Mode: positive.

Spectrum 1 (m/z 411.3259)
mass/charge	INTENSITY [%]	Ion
55.0547	3.3
57.0704	8.3	C4H9+
67.0546	3.3
69.0702	42.0	C5H9+
81.0187	3.0
81.0700	8.3	C6H9+
83.0857	11.3	C6H11+
95.0855	9.1	C7H11+
97.1013	5.9	C7H13+
107.0857	6.1	C8H11+
109.1015	8.1	C8H13+
111.1170	3.1
123.1170	5.7	C9H15+
135.1171	3.4
137.1329	3.1
149.0963	47.6	C10H13O+
161.0958	3.0
173.0964	61.0	C12H13O+
174.0994	7.5
175.1120	25.6	C12H15O+
176.1155	3.2
187.1121	3.7
189.1279	2.9
191.1070	100.0	C12H15O2+
192.1104	18.5
213.1282	8.8	C15H17O+
215.1431	8.7	C15H19O+
216.1461	3.3
267.1752	4.3	C19H23O+
269.1900	3.0
323.2368	3.3
343.2224	6.1
345.2377	12.9
393.3151	23.6	C28H41O+ loss of H2O
394.3181	7.6
411.3260	23.5	C28H43O2+ precursor
Interpretation: Composition C28H43O2+; not identified further. Class: Steroids and steroid derivatives. Estimated probability 1.00. Retention time: 7.0 min.

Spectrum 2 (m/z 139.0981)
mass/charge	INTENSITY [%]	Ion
54.0344	3.9
56.0500	37.3	C3H6N+ loss of C3H5N3
57.0452	4.6	C2H5N2+ loss of C4H6N2
58.0292	7.2
58.0656	6.9	C3H8N+ loss of C3H3N3
59.0609	4.4	C2H7N2+ loss of C4H4N2
68.0498	3.8
69.0450	3.6
70.0291	4.2
70.0654	5.1	C4H8N+ loss of C2H3N3
71.0607	7.0	C3H7N2+ loss of C3H4N2
80.0496	3.6
81.0449	14.5	C4H5N2+ loss of C2H6N2
82.0653	7.0	C5H8N+ loss of CH3N3
83.0605	4.3	C4H7N2+ loss of C2H4N2
95.0604	14.5	C5H7N2+ loss of CH4N2
96.0556	2.7
96.0808	3.7
97.0397	4.8
97.0637	4.9
97.0761	27.4	C5H9N2+ loss of CH2N2
98.0476	3.4
98.0714	100.0	C4H8N3+ loss of C2H3N
99.0554	10.2
99.0917	6.5	C5H11N2+ loss of CN2
108.0683	19.9
111.0555	27.6
111.0919	4.9
112.0587	5.3
112.0871	4.9	C5H10N3+ loss of HCN
116.9721	7.4
121.0762	5.5
122.0715	62.1	C6H8N3+ loss of NH3
123.0749	3.7
123.0919	10.6
139.0982	21.3	C6H11N4+ precursor
Interpretation: Composition C6H11N4+; not identified further. Estimated probability 1.00. Retention time: 8.0 min.

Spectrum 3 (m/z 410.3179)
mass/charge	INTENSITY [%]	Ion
67.0546	7.6	C5H7+
69.0703	16.0	C5H9+
81.0701	34.2	C6H9+
83.0857	4.8	C6H11+
91.8881	5.6
93.0700	12.2	C7H9+
95.0857	18.8	C7H11+
107.0856	9.5	C8H11+
109.1012	17.6	C8H13+
110.1046	4.6
119.0858	4.2	C9H11+
121.1014	16.4	C9H13+
122.0730	3.9
123.1172	11.5	C9H15+
133.1017	5.2	C10H13+
135.1171	5.6	C10H15+
137.1328	4.1	C10H17+
147.1169	5.2	C11H15+
149.1329	6.5	C11H17+
150.0677	28.4	C9H10O2+•
151.0757	100.0	C9H11O2+
152.0786	5.8
152.0841	6.1
161.1326	5.9	C12H17+
163.1483	6.0	C12H19+
177.0912	5.4	C11H13O2+
189.0916	28.4	C12H13O2+
189.1645	4.2	C14H21+
190.0949	5.4
191.1071	43.0	C12H15O2+
192.1105	7.4
202.0994	4.5
203.1071	8.3	C13H15O2+
206.1307	8.1
218.1295	4.3
410.3177	30.4	C28H42O2+ precursor
Interpretation: Formula only (level 4): ion C28H42O2+; adduct uncertain. Retention time: 7.6 min.

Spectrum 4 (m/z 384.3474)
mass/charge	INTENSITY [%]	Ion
50.0543	3.7
55.0548	5.5	C4H7+
57.0704	10.0	C4H9+
58.9358	4.4
69.0703	9.3	C5H9+
71.0858	7.0	C5H11+
72.0811	94.5	C4H10N+
73.0843	4.6
81.0702	7.7	C6H9+
83.0856	6.8	C6H11+
86.0964	5.2	C5H12N+
87.0998	5.2
95.0791	5.0
95.0857	10.9	C7H11+
97.0649	10.1
97.1011	8.7	C7H13+
100.0759	6.3
107.0856	9.3
109.1013	12.4	C8H13+
111.0804	7.9
116.0708	5.2	C5H10NO2+
118.0865	100.0	C5H12NO2+
119.0901	5.1
123.0419	9.9
123.0806	4.6
123.1169	5.6	C9H15+
137.0963	6.6
144.1023	8.0
218.0936	5.7
229.1491	5.6
233.9677	5.0
338.3417	28.9	C22H44NO+ loss of CH2O2
339.3461	7.2
343.2222	11.2
345.2389	5.6
Interpretation: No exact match. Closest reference: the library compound, CCCCCCCCCCCCCC(=O)NC(CCC)C(=O)O ([M+H]+ 328.2846), shifted by +56.0626 (+C4H8). 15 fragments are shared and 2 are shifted. Formula C23H45NO3, [M+H]+. Reads as C4H8 more (longer chain). The scaffold is a hypothesis. Retention time: 7.2 min.

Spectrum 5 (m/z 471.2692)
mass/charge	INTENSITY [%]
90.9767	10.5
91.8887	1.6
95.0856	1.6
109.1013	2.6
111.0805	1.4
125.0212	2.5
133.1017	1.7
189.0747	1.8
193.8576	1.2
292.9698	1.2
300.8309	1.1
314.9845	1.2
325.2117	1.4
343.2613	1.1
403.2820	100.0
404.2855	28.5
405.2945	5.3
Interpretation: No annotation. Retention time: 6.7 min.

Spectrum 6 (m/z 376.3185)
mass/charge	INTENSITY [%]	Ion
57.0340	2.3	C3H5O+
57.0704	11.3	C4H9+
61.0631	2.2
66.8950	2.6
70.9772	1.9
81.0700	2.6	C6H9+
85.0649	2.9	C5H9O+
90.9766	7.5
91.8888	4.1
95.0854	3.6	C7H11+
97.0648	9.3	C6H9O+
99.0441	7.8	C5H7O2+
101.0598	4.4	C5H9O2+
109.0650	2.4	C7H9O+
111.0441	2.8	C6H7O2+
111.0806	2.0	C7H11O+
113.0600	5.3	C6H9O2+
115.0756	2.7	C6H11O2+
121.0650	2.3	C8H9O+
123.0807	5.1	C8H11O+
125.0212	4.3
125.0598	2.4	C7H9O2+
137.0964	3.7	C9H13O+
156.1385	10.6	C9H18NO+
158.1186	2.5	C8H16NO2+
188.2348	2.4
376.3185	100.0	C22H43NNaO2+ precursor
Interpretation: Composition C22H43NNaO2+; not identified further. This ion alone may not settle the call. Estimated probability 0.94. Retention time: 6.8 min.

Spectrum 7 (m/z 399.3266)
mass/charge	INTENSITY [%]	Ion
55.0548	18.7	C4H7+
57.0704	32.3	C4H9+
67.0546	44.1	C5H7+
69.0702	87.9	C5H9+
71.0859	17.5	C5H11+
79.0545	24.7	C6H7+
81.0337	30.3	C5H5O+
81.0701	97.9	C6H9+
83.0857	45.0	C6H11+
91.0543	19.3	C7H7+
93.0698	28.1	C7H9+
95.0855	100.0	C7H11+
97.0650	21.0	C6H9O+
97.1013	47.4	C7H13+
105.0701	36.6	C8H9+
107.0857	41.1	C8H11+
109.1014	84.0	C8H13+
111.1169	15.8	C8H15+
119.0858	35.9	C9H11+
121.1014	61.7	C9H13+
123.0807	18.8	C8H11O+
123.1169	33.5	C9H15+
131.0859	20.8	C10H11+
133.1016	53.5	C10H13+
135.1172	35.8	C10H15+
145.1016	19.5	C11H13+
147.1171	19.1	C11H15+
159.1169	21.9	C12H15+
161.1326	15.6	C12H17+
163.1482	18.0	C12H19+
255.2113	17.5	C19H27+
285.2578	15.8	C21H33+
303.2686	23.4	C21H35O+ loss of C6H8O
381.3148	66.2	C27H41O+ loss of H2O
382.3189	20.5
399.3262	27.3	C27H43O2+ precursor
Interpretation: Composition C27H43O2+; not identified further. Estimated probability 0.98. Retention time: 6.7 min.

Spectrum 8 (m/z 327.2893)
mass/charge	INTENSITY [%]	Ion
55.0547	24.2	C4H7+
57.0704	100.0	C4H9+
67.0546	39.8	C5H7+
69.0702	68.5	C5H9+
71.0858	83.1	C5H11+
81.0701	94.7	C6H9+
83.0857	76.2	C6H11+
85.1014	12.9	C6H13+
88.0757	16.1
90.9766	42.1
93.0701	17.0	C7H9+
95.0856	77.7	C7H11+
97.0649	13.3	C6H9O+
97.1013	92.3	C7H13+
99.0806	13.2	C6H11O+
107.0856	34.4	C8H11+
109.1014	52.3	C8H13+
111.1170	39.5	C8H15+
119.0858	15.8	C9H11+
121.1013	21.5	C9H13+
123.1171	49.2	C9H15+
133.1015	30.7	C10H13+
135.1172	21.6	C10H15+
141.1278	55.7	C9H17O+
147.1171	25.1	C11H15+
149.1327	19.1	C11H17+
151.1120	12.9	C10H15O+
161.1326	13.5	C12H17+
163.1481	18.6	C12H19+
175.1486	13.2	C13H19+
245.2265	38.8	C18H29+ loss of C2H10O3
253.2526	15.0	C17H33O+ loss of C3H6O2
263.2374	34.7	C18H31O+ loss of C2H8O2
281.2484	22.1	C18H33O2+ loss of C2H6O
299.2581	65.2	C18H35O3+ loss of C2H4
300.2621	15.0
Interpretation: Composition C20H39O3+; not identified further. Estimated probability 1.00. Retention time: 7.0 min.

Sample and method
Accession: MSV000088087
